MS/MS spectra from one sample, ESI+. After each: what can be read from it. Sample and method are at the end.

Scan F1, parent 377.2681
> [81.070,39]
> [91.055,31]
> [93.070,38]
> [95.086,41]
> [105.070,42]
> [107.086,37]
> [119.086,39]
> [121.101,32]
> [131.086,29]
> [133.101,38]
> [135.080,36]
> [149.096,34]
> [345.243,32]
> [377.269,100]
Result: Composition C23H37O4+; not identified further. Retention 652 s.
Peaks: 81.070 = C6H9+; 91.055 = C7H7+; 93.070 = C7H9+; 95.086 = C7H11+; 105.070 = C8H9+; 107.086 = C8H11+; 119.086 = C9H11+; 121.101 = C9H13+; 131.086 = C10H11+; 133.101 = C10H13+; 135.080 = C9H11O+; 149.096 = C10H13O+; 345.243 = C22H33O3+ (CH4O lost); 377.269 = precursor

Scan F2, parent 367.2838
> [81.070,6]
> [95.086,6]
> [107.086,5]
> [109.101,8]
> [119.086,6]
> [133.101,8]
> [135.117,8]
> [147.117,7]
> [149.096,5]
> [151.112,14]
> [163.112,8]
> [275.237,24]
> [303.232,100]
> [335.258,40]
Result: Composition C22H39O4+; not identified further. Retention 653 s.
Peaks: 81.070 = C6H9+; 95.086 = C7H11+; 107.086 = C8H11+; 109.101 = C8H13+; 119.086 = C9H11+; 133.101 = C10H13+; 135.117 = C10H15+; 147.117 = C11H15+; 149.096 = C10H13O+; 151.112 = C10H15O+; 163.112 = C11H15O+; 275.237 = C19H31O+ (C3H8O3 lost); 303.232 = C20H31O2+ (C2H8O2 lost); 335.258 = C21H35O3+ (CH4O lost)

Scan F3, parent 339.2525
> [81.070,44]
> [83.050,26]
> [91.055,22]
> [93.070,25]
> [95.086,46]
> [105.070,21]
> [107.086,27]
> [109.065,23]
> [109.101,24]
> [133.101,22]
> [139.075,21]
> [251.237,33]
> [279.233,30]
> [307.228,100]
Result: C20H35O4+; most likely C20H34O4 as [M+H]+. No structure assigned. Retention 654 s.
Peaks: 81.070 = C6H9+; 83.050 = C5H7O+; 91.055 = C7H7+; 93.070 = C7H9+; 95.086 = C7H11+; 105.070 = C8H9+; 107.086 = C8H11+; 109.065 = C7H9O+; 109.101 = C8H13+; 133.101 = C10H13+; 139.075 = C8H11O2+; 251.237 = C17H31O+ (C3H4O3 lost); 279.233 = C18H31O2+ (C2H4O2 lost); 307.228 = C19H31O3+ (CH4O lost)

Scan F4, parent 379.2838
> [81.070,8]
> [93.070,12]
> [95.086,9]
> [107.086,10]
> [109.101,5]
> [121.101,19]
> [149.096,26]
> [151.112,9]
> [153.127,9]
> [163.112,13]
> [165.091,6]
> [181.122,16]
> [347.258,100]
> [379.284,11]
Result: Composition C23H39O4+; not identified further. Retention 655 s.
Peaks: 81.070 = C6H9+; 93.070 = C7H9+; 95.086 = C7H11+; 107.086 = C8H11+; 109.101 = C8H13+; 121.101 = C9H13+; 149.096 = C10H13O+; 151.112 = C10H15O+; 153.127 = C10H17O+; 163.112 = C11H15O+; 165.091 = C10H13O2+; 181.122 = C11H17O2+; 347.258 = C22H35O3+ (CH4O lost); 379.284 = precursor

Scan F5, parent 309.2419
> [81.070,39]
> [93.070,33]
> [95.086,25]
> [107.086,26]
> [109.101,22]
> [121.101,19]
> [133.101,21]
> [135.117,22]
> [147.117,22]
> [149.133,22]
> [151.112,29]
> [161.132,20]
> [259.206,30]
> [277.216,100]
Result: Composition C19H33O3+; not identified further. Class: Fatty Acyls. May be an in-source fragment. Retention 657 s.
Peaks: 81.070 = C6H9+; 93.070 = C7H9+; 95.086 = C7H11+; 107.086 = C8H11+; 109.101 = C8H13+; 121.101 = C9H13+; 133.101 = C10H13+; 135.117 = C10H15+; 147.117 = C11H15+; 149.133 = C11H17+; 151.112 = C10H15O+; 161.132 = C12H17+; 259.206 = C18H27O+ (CH6O2 lost); 277.216 = C18H29O2+ (CH4O lost)

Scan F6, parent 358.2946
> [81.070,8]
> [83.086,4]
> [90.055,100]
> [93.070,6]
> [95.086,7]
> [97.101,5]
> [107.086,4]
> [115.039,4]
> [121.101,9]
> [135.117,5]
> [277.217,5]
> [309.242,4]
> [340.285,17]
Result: Level 3: related to the [M+H]+ ion of 2-(3-hydroxyheptadecanamido)acetic acid, CCCCCCCCCCCCCCC(O)CC(=O)NCC(=O)O, with +CH2 (+14.0157 Da). So [M+H]+ of C20H39NO4. Treat the relationship as a lead only. Retention 657 s.
Peaks: 81.070 = C6H9+; 83.086 = C6H11+; 90.055 = C3H8NO2+; 93.070 = C7H9+; 95.086 = C7H11+; 97.101 = C7H13+; 107.086 = C8H11+; 121.101 = C9H13+; 135.117 = C10H15+; 340.285 = C20H38NO3+ (H2O lost)

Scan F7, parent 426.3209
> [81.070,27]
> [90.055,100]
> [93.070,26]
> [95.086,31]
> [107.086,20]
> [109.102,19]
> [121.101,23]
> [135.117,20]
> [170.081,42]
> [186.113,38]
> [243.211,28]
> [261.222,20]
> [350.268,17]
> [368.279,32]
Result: Composition C24H44NO5+; not identified further. Retention 658 s.
Peaks: 81.070 = C6H9+; 90.055 = C3H8NO2+; 93.070 = C7H9+; 95.086 = C7H11+; 107.086 = C8H11+; 109.102 = C8H13+; 121.101 = C9H13+; 135.117 = C10H15+; 170.081 = C8H12NO3+; 186.113 = C9H16NO3+; 261.222 = C18H29O+; 350.268 = C21H36NO3+ (C3H8O2 lost); 368.279 = C21H38NO4+ (C3H6O lost)

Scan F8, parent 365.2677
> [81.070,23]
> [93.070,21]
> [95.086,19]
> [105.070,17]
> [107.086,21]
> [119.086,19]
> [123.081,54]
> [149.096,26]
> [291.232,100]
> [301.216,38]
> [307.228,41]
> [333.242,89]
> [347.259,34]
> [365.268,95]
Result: Composition C22H37O4+; not identified further. Retention 659 s.
Peaks: 81.070 = C6H9+; 93.070 = C7H9+; 95.086 = C7H11+; 105.070 = C8H9+; 107.086 = C8H11+; 119.086 = C9H11+; 123.081 = C8H11O+; 149.096 = C10H13O+; 291.232 = C19H31O2+ (C3H6O2 lost); 301.216 = C20H29O2+ (C2H8O2 lost); 307.228 = C19H31O3+ (C3H6O lost); 333.242 = C21H33O3+ (CH4O lost); 347.259 = C22H35O3+ (H2O lost); 365.268 = precursor

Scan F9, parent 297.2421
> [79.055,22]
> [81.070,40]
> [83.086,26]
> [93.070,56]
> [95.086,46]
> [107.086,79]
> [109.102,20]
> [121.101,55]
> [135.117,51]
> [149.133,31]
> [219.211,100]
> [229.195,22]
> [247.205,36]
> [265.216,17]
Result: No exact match. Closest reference: FA 16:1 methyl ester ([M+H]+ 269.2475), shifted by +27.9949 (+CO). Likely C18H32O3, observed as [M+H]+. The scaffold is a hypothesis. Retention 661 s.
Peaks: 81.070 = C6H9+; 83.086 = C6H11+; 93.070 = C7H9+; 95.086 = C7H11+; 107.086 = C8H11+; 109.102 = C8H13+; 121.101 = C9H13+; 135.117 = C10H15+; 149.133 = C11H17+; 219.211 = C16H27+ (C2H6O3 lost); 247.205 = C17H27O+ (CH6O2 lost); 265.216 = C17H29O2+ (CH4O lost)

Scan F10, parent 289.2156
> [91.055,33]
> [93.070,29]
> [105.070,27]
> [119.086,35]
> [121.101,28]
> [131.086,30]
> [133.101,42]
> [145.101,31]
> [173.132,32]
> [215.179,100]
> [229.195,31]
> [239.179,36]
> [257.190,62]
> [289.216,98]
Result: Composition C19H29O2+; not identified further. Retention 662 s.
Peaks: 91.055 = C7H7+; 93.070 = C7H9+; 105.070 = C8H9+; 119.086 = C9H11+; 121.101 = C9H13+; 131.086 = C10H11+; 133.101 = C10H13+; 145.101 = C11H13+; 173.132 = C13H17+; 215.179 = C16H23+ (C3H6O2 lost); 229.195 = C17H25+ (C2H4O2 lost); 239.179 = C18H23+ (CH6O2 lost); 257.190 = C18H25O+ (CH4O lost); 289.216 = precursor

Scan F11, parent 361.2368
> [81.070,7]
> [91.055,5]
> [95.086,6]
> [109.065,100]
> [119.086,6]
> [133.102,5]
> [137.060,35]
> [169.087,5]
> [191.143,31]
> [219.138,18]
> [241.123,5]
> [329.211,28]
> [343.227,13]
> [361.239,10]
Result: Composition C22H33O4+; not identified further. Retention 664 s.
Peaks: 81.070 = C6H9+; 91.055 = C7H7+; 95.086 = C7H11+; 109.065 = C7H9O+; 119.086 = C9H11+; 133.102 = C10H13+; 137.060 = C8H9O2+; 169.087 = C9H13O3+; 191.143 = C13H19O+; 219.138 = C14H19O2+; 329.211 = C21H29O3+ (CH4O lost); 343.227 = C22H31O3+ (H2O lost); 361.239 = precursor

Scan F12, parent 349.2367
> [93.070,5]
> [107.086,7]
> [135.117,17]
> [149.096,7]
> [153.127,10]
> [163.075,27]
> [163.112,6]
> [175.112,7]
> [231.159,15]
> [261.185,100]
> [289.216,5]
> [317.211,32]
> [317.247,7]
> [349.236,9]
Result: C21H33O4+; most likely C21H32O4 as [M+H]+. No structure assigned. Retention 667 s.
Peaks: 93.070 = C7H9+; 107.086 = C8H11+; 135.117 = C10H15+; 149.096 = C10H13O+; 153.127 = C10H17O+; 163.075 = C10H11O2+; 163.112 = C11H15O+; 175.112 = C12H15O+; 231.159 = C12H23O4+; 261.185 = C17H25O2+ (C4H8O2 lost); 289.216 = C19H29O2+ (C2H4O2 lost); 317.211 = C20H29O3+ (CH4O lost); 349.236 = precursor

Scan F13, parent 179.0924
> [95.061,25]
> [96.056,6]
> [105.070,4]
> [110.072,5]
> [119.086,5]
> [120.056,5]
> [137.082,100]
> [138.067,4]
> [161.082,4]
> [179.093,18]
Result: Composition C8H11N4O+; not identified further. Retention 671 s.
Peaks: 95.061 = C5H7N2+ (C3H4N2O lost); 96.056 = C4H6N3+ (C4H5NO lost); 110.072 = C5H8N3+ (C3H3NO lost); 120.056 = C6H6N3+ (C2H5NO lost); 137.082 = C6H9N4+ (C2H2O lost); 138.067 = C6H8N3O+ (C2H3N lost); 161.082 = C8H9N4+ (H2O lost); 179.093 = precursor

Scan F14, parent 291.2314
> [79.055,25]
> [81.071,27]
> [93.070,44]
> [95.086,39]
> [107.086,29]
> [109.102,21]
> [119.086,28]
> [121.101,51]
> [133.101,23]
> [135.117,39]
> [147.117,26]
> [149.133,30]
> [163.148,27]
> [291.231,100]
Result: Composition C19H31O2+; not identified further. Retention 674 s.
Peaks: 79.055 = C6H7+; 81.071 = C6H9+; 93.070 = C7H9+; 95.086 = C7H11+; 107.086 = C8H11+; 109.102 = C8H13+; 119.086 = C9H11+; 121.101 = C9H13+; 133.101 = C10H13+; 135.117 = C10H15+; 147.117 = C11H15+; 149.133 = C11H17+; 163.148 = C12H19+; 291.231 = precursor

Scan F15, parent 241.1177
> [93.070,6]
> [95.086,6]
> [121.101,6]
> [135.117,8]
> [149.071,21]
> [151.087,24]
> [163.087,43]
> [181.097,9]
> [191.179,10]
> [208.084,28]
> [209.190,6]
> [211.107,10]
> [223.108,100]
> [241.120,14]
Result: C11H17N2O4+; most likely C11H16N2O4 as [M+H]+. No structure assigned. Retention 674 s.
Peaks: 93.070 = C7H9+; 95.086 = C7H11+; 121.101 = C9H13+; 135.117 = C10H15+; 149.071 = C8H9N2O+ (C3H8O3 lost); 151.087 = C8H11N2O+ (C3H6O3 lost); 163.087 = C9H11N2O+ (C2H6O3 lost); 181.097 = C9H13N2O2+ (C2H4O2 lost); 208.084 = C10H12N2O3+•; 211.107 = C10H15N2O3+ (CH2O lost); 223.108 = C11H15N2O3+ (H2O lost); 241.120 = precursor

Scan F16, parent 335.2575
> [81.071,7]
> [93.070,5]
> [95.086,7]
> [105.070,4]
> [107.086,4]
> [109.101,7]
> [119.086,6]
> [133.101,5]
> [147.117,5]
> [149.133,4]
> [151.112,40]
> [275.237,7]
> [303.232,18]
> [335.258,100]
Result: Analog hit: 6-Oxocativic acid | CC1=CC(=O)C2C(C)(C)CCCC2(C)C1CCC(C)CC(=O)O | [M+H]+ | delta +14.0157 | +CH2. Ion C21H35O3+, neutral C21H34O3. Suggests one more CH2 (methylated form or homolog). The formula is firmer than the structure. Retention 678 s.
Peaks: 81.071 = C6H9+; 93.070 = C7H9+; 95.086 = C7H11+; 105.070 = C8H9+; 107.086 = C8H11+; 109.101 = C8H13+; 119.086 = C9H11+; 133.101 = C10H13+; 147.117 = C11H15+; 149.133 = C11H17+; 151.112 = C10H15O+; 275.237 = C19H31O+ (C2H4O2 lost); 303.232 = C20H31O2+ (CH4O lost); 335.258 = precursor

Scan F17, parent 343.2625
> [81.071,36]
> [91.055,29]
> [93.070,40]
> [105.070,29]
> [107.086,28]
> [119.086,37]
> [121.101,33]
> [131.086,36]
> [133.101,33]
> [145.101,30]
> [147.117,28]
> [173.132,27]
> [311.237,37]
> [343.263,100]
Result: Composition C23H35O2+; not identified further. Class: Fatty Acyls. Retention 679 s.
Peaks: 81.071 = C6H9+; 91.055 = C7H7+; 93.070 = C7H9+; 105.070 = C8H9+; 107.086 = C8H11+; 119.086 = C9H11+; 121.101 = C9H13+; 131.086 = C10H11+; 133.101 = C10H13+; 145.101 = C11H13+; 147.117 = C11H15+; 173.132 = C13H17+; 311.237 = C22H31O+ (CH4O lost); 343.263 = precursor

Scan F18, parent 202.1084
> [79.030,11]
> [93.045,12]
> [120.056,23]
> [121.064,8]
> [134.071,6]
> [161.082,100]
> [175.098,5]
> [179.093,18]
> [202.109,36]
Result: Composition C10H12N5+; not identified further. Retention 680 s.
Peaks: 79.030 = C4H3N2+; 93.045 = C5H5N2+; 120.056 = C6H6N3+ (C4H6N2 lost); 134.071 = C7H8N3+ (C3H4N2 lost); 161.082 = C8H9N4+ (C2H3N lost); 175.098 = C9H11N4+ (HCN lost); 202.109 = precursor

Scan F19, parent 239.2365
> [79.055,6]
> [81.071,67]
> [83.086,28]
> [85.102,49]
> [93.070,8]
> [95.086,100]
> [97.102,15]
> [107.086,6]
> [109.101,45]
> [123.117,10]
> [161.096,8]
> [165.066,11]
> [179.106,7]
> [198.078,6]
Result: Composition C16H31O+; not identified further. Class: Fatty Acyls. Retention 680 s.
Peaks: 79.055 = C6H7+; 81.071 = C6H9+; 83.086 = C6H11+; 85.102 = C6H13+; 93.070 = C7H9+; 95.086 = C7H11+; 97.102 = C7H13+; 107.086 = C8H11+; 109.101 = C8H13+; 123.117 = C9H15+

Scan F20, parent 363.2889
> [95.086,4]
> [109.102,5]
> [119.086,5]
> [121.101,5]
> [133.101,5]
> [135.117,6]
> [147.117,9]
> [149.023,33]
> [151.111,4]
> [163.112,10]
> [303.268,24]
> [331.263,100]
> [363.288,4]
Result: Composition C23H39O3+; not identified further. Retention 681 s.
Peaks: 95.086 = C7H11+; 109.102 = C8H13+; 119.086 = C9H11+; 121.101 = C9H13+; 133.101 = C10H13+; 135.117 = C10H15+; 147.117 = C11H15+; 151.111 = C10H15O+; 163.112 = C11H15O+; 303.268 = C21H35O+ (C2H4O2 lost); 331.263 = C22H35O2+ (CH4O lost); 363.288 = precursor

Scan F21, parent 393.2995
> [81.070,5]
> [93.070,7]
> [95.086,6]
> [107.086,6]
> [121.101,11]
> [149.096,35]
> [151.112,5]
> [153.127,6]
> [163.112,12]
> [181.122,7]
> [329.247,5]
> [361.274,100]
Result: Composition C24H41O4+; not identified further. Retention 681 s.
Peaks: 81.070 = C6H9+; 93.070 = C7H9+; 95.086 = C7H11+; 107.086 = C8H11+; 121.101 = C9H13+; 149.096 = C10H13O+; 151.112 = C10H15O+; 153.127 = C10H17O+; 163.112 = C11H15O+; 181.122 = C11H17O2+; 329.247 = C22H33O2+ (C2H8O2 lost); 361.274 = C23H37O3+ (CH4O lost)

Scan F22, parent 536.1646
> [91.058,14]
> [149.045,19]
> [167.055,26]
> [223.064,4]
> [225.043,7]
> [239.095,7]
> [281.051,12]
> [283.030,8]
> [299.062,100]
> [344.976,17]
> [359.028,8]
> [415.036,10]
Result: Not annotated. Retention 687 s.

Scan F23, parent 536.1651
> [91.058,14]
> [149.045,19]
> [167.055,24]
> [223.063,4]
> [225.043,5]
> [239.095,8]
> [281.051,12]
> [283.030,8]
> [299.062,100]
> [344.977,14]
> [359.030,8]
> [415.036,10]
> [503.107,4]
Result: Not annotated. Retention 692 s.

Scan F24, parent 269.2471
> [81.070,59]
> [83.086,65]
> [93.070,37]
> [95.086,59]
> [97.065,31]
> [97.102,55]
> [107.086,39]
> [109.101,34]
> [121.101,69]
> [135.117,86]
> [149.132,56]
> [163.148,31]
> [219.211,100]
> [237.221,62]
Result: Composition C17H33O2+; not identified further. Class: Fatty Acyls. Retention 692 s.
Structure candidates for C17H34O3 [M+H-H2O]+, most likely first: methyl 7-hydroxyhexadecanoate, CCCCCCCCCC(O)CCCCCC(=O)OC 0.07; methyl 10-hydroxyhexadecanoate, CCCCCCC(O)CCCCCCCCC(=O)OC 0.07; methyl 8-hydroxyhexadecanoate, CCCCCCCCC(O)CCCCCCC(=O)OC 0.06; methyl 6-hydroxyhexadecanoate, CCCCCCCCCCC(O)CCCCC(=O)OC 0.05; methyl 9-hydroxyhexadecanoate, CCCCCCCC(O)CCCCCCCC(=O)OC 0.03; something else 0.72
Peaks: 81.070 = C6H9+; 83.086 = C6H11+; 93.070 = C7H9+; 95.086 = C7H11+; 97.065 = C6H9O+; 97.102 = C7H13+; 107.086 = C8H11+; 109.101 = C8H13+; 121.101 = C9H13+; 135.117 = C10H15+; 219.211 = C16H27+ (CH6O2 lost); 237.221 = C16H29O+ (CH4O lost)

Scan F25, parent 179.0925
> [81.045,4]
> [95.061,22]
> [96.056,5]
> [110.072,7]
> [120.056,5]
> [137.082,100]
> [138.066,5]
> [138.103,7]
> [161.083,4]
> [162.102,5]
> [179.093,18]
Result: Composition C8H11N4O+; not identified further. Retention 713 s.
Peaks: 81.045 = C4H5N2+ (C4H6N2O lost); 95.061 = C5H7N2+ (C3H4N2O lost); 96.056 = C4H6N3+ (C4H5NO lost); 110.072 = C5H8N3+ (C3H3NO lost); 120.056 = C6H6N3+ (C2H5NO lost); 137.082 = C6H9N4+ (C2H2O lost); 138.066 = C6H8N3O+ (C2H3N lost); 161.083 = C8H9N4+ (H2O lost); 179.093 = precursor

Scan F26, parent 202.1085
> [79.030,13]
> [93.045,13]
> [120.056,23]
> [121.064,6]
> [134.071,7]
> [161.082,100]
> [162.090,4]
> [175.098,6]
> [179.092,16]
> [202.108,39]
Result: Composition C10H12N5+; not identified further. Retention 715 s.
Peaks: 79.030 = C4H3N2+; 93.045 = C5H5N2+; 120.056 = C6H6N3+ (C4H6N2 lost); 134.071 = C7H8N3+ (C3H4N2 lost); 161.082 = C8H9N4+ (C2H3N lost); 175.098 = C9H11N4+ (HCN lost); 202.108 = precursor

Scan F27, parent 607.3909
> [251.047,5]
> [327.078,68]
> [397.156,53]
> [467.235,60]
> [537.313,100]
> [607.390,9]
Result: C38H56O4P+; most likely C38H55O4P as [M+H]+. No structure assigned. Class: Organic phosphoric acids and derivatives. Retention 727 s.
Structure candidates for C38H55O4P [M+H]+, most likely first: CCC(C)(C)c1ccc(OP(=O)(Oc2ccccc2)Oc2ccc(C(C)(C)CC)cc2C(C)(C)CC)c(C(C)(C)CC)c1 (in silico) 0.11; CCC(C)(C)c1ccc(OP(=O)(Oc2ccc(C(C)(C)CC)cc2)Oc2ccc(C(C)(C)CC)cc2C(C)(C)CC)cc1 (in silico) 0.05; something else 0.84
Peaks: 251.047 = C12H12O4P+; 327.078 = C18H16O4P+; 397.156 = C23H26O4P+; 467.235 = C28H36O4P+; 537.313 = C33H46O4P+ (C5H10 lost); 607.390 = precursor

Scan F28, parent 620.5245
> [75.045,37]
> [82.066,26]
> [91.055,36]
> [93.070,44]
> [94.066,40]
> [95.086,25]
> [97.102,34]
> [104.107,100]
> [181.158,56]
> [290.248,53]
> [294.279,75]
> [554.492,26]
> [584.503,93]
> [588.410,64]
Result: Composition C38H70NO5+; not identified further. Retention 734 s.
Peaks: 75.045 = C3H7O2+; 82.066 = C5H8N+; 91.055 = C7H7+; 93.070 = C7H9+; 94.066 = C6H8N+; 95.086 = C7H11+; 97.102 = C7H13+; 104.107 = C5H14NO+; 181.158 = C12H21O+; 290.248 = C19H32NO+; 294.279 = C19H36NO+; 584.503 = C38H66NO3+ (2 H2O lost)

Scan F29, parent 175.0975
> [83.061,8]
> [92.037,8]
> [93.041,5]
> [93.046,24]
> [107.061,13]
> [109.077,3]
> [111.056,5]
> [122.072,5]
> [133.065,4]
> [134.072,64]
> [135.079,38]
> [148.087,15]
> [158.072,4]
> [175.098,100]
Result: Composition C9H11N4+; not identified further. Retention 769 s.
Peaks: 83.061 = C4H7N2+ (C5H4N2 lost); 92.037 = C5H4N2+•; 93.046 = C5H5N2+ (C4H6N2 lost); 107.061 = C6H7N2+ (C3H4N2 lost); 109.077 = C6H9N2+ (C3H2N2 lost); 122.072 = C6H8N3+ (C3H3N lost); 134.072 = C7H8N3+ (C2H3N lost); 135.079 = C7H9N3+•; 148.087 = C8H10N3+ (HCN lost); 158.072 = C9H8N3+ (NH3 lost); 175.098 = precursor

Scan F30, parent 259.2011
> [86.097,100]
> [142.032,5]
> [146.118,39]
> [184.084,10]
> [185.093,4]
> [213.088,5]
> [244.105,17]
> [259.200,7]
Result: C13H27N2O3+; most likely C13H26N2O3 as [M+H]+. No structure assigned. Class: Carboxylic acids and derivatives. Retention 807 s.
Structure candidates for C13H26N2O3 [M+H]+, most likely first: Leu-leu-ome, COC(=O)C(CC(C)C)NC(=O)C(N)CC(C)C 0.23; something else 0.77
Peaks: 86.097 = C5H12N+; 146.118 = C7H16NO2+; 259.200 = precursor

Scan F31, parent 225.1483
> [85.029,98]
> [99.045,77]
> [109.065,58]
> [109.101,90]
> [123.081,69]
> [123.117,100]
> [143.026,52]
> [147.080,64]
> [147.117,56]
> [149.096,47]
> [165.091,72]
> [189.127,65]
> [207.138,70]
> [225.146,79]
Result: No confident match or formula. Retention 807 s.

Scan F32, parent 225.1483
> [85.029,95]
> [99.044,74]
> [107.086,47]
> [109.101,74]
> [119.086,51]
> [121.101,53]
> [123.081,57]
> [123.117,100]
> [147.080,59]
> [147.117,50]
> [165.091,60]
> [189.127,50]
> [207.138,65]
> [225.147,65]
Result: No confident match or formula. Retention 814 s.

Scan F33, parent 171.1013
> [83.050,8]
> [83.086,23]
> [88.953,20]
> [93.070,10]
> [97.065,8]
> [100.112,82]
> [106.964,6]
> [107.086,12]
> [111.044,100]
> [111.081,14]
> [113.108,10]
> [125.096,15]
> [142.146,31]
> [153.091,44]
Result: C9H15O3+; most likely C9H14O3 as [M+H]+. No structure assigned. Retention 817 s.
Structure candidates for C9H14O3 [M+H]+, most likely first: 4-hydroxybut-2-enyl 2-methylbut-2-enoate, CC=C(C)C(=O)OCC=CCO 0.16; 3-Hexenyl pyruvate, CCC=CCCOC(=O)C(C)=O 0.05; something else 0.79
Peaks: 83.050 = C5H7O+ (C4H8O2 lost); 83.086 = C6H11+ (C3H4O3 lost); 93.070 = C7H9+ (C2H6O3 lost); 97.065 = C6H9O+ (C3H6O2 lost); 107.086 = C8H11+ (CH2O2 + H2O lost); 111.044 = C6H7O2+ (C3H8O lost); 111.081 = C7H11O+ (C2H4O2 lost); 125.096 = C8H13O+ (CH2O2 lost); 153.091 = C9H13O2+ (H2O lost)

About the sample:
Source given for the study: environmental samples
Mass spectrometer: Q Exactive
Study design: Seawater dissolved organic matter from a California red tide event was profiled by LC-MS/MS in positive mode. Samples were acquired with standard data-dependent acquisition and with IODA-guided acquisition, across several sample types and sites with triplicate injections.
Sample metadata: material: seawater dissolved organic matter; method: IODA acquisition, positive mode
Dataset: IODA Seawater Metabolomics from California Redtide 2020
